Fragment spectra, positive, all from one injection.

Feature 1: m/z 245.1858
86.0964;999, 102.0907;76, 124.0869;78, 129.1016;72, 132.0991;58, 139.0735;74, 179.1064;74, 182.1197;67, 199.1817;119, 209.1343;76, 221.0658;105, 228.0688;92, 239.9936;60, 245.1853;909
Likely formula C12H24N2O3 ([M+H]+, ion C12H25N2O3+). Likely class: Carboxylic acids and derivatives. Estimated probability 0.95. Elutes at 146 s.
Peaks: 245.1853 = C12H25N2O3+ (precursor) | 129.1016 = C6H13N2O+ | 102.0907 = C5H12NO+ | 86.0964 = C5H12N+
Ranked candidates for C12H24N2O3 [M+H]+: H-Leu-Ile-OH, CCC(C)C(NC(=O)C(N)CC(C)C)C(=O)O: 0.13 | Leucylleucine, CC(C)CC(N)C(=O)NC(CC(C)C)C(=O)O: 0.10 | H-Ile-Leu-OH, CCC(C)C(N)C(=O)NC(CC(C)C)C(=O)O: 0.06 | Isoleucylisoleucine, CCC(C)C(N)C(=O)NC(C(=O)O)C(C)CC: 0.04 | not listed: 0.67

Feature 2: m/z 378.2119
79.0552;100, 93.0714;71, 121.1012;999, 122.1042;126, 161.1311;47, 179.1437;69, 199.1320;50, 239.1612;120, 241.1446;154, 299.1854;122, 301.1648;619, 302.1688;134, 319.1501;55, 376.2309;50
Likely formula C17H28O8 ([M+NH4]+, ion C17H32NO8+). Likely class: Carboxylic acids and derivatives. Estimated probability 0.95. Elutes at 284 s.
Peaks: 301.1648 = C15H25O6+ loss of C2H7NO2 | 299.1854 = C16H27O5+ loss of CH5NO3 | 241.1446 = C16H19NO+• | 199.1320 = C11H19O3+ | 179.1437 = C12H19O+ | 121.1012 = C9H13+
Ranked candidates for C17H28O8 [M+NH4]+: [5-acetyloxy-3,3-bis(2-acetyloxyethyl)pentyl] acetate, CC(=O)OCCC(CCOC(C)=O)(CCOC(C)=O)CCOC(C)=O: 0.14 | 4,6,8-triacetyloxynonan-2-yl acetate, CC(=O)OC(C)CC(CC(CC(C)OC(C)=O)OC(C)=O)OC(C)=O: 0.11 | [(2R,3R,4R,5S)-3,4,5-triacetyloxynonan-2-yl] acetate, CCCCC(OC(C)=O)C(OC(C)=O)C(OC(C)=O)C(C)OC(C)=O: 0.06 | CC(=O)OCC(CCCCCC(COC(C)=O)OC(C)=O)OC(C)=O (in silico): 0.03 | not listed: 0.66

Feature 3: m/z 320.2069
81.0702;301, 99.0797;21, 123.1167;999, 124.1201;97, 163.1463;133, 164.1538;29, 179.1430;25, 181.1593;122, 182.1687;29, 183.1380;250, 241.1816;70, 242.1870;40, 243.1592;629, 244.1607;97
Likely formula C15H26O6 ([M+NH4]+, ion C15H30NO6+). Estimated probability 0.98. Elutes at 308 s.
Peaks: 243.1592 = C13H23O4+ loss of C2H7NO2 | 183.1380 = C11H19O2+ | 181.1593 = C12H21O+ | 123.1167 = C9H15+ | 81.0702 = C6H9+

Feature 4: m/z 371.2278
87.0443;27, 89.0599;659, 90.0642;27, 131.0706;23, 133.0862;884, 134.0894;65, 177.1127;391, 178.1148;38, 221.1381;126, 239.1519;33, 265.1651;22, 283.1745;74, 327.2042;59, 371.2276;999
Composition C16H35O9+; not identified further. Likely class: Organooxygen compounds. Estimated probability 0.99. Elutes at 160 s.
Peaks: 371.2276 = C16H35O9+ (precursor) | 283.1745 = C12H27O7+ loss of C4H8O2 | 221.1381 = C10H21O5+ | 89.0599 = C4H9O2+

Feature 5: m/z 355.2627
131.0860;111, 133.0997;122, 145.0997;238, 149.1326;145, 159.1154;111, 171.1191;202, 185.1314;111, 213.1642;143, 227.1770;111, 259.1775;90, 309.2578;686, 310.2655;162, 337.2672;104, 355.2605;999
Composition C24H35O2+; not identified further. Estimated probability 0.98. Elutes at 310 s.
Peaks: 355.2605 = C24H35O2+ (precursor) | 310.2655 = C23H34+• | 309.2578 = C23H33+ loss of CH2O2 | 213.1642 = C16H21+ | 185.1314 = C14H17+ | 159.1154 = C12H15+ | 149.1326 = C11H17+ | 131.0860 = C10H11+

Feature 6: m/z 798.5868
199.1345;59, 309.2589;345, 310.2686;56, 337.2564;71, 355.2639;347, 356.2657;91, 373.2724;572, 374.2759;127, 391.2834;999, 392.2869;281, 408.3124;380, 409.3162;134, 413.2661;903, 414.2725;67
Composition C48H80NO8+; not identified further. Another ion of the same compound would help confirm this. Estimated probability 0.94. Elutes at 312 s.
Peaks: 413.2661 = C26H37O4+ | 408.3124 = C24H42NO4+ | 391.2834 = C24H39O4+ | 373.2724 = C24H37O3+ | 355.2639 = C24H35O2+ | 337.2564 = C17H37O6+ | 309.2589 = C23H33+

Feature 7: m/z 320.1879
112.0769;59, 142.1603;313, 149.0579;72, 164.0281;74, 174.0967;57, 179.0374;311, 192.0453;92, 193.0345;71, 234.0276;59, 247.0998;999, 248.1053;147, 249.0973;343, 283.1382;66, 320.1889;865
[M+H]+ of C18H26ClN3: Chloroquine, CCN(CC)CCCC(C)Nc1ccnc2cc(Cl)ccc12. Likely class: Quinolines and derivatives. Estimated probability 0.94. Elutes at 165 s.
Peaks: 320.1889 = C18H27ClN3+ (precursor) | 247.0998 = C14H16ClN2+ loss of C4H11N | 179.0374 = C9H8ClN2+
Ranked candidates for C18H26ClN3 [M+H]+: Chloroquine, CCN(CC)CCCC(C)Nc1ccnc2cc(Cl)ccc12: 0.94 | not listed: 0.06

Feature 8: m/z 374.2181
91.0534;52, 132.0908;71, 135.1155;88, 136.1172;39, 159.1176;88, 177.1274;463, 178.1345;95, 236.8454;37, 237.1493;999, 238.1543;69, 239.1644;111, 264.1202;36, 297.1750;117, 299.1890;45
Likely formula C18H28O7 ([M+NH4]+, ion C18H32NO7+). Estimated probability 0.92. Elutes at 283 s.
Peaks: 239.1644 = C14H23O3+ | 237.1493 = C14H21O3+ | 177.1274 = C12H17O+ | 135.1155 = C10H15+ | 91.0534 = C7H7+

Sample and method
Organism: Homo sapiens
MS platform: maXis
Study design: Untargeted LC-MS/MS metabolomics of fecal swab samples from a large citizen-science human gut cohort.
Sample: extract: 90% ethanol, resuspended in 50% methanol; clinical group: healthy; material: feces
Study: AmericanGut3K dataset
Keywords: Fecal
MassIVE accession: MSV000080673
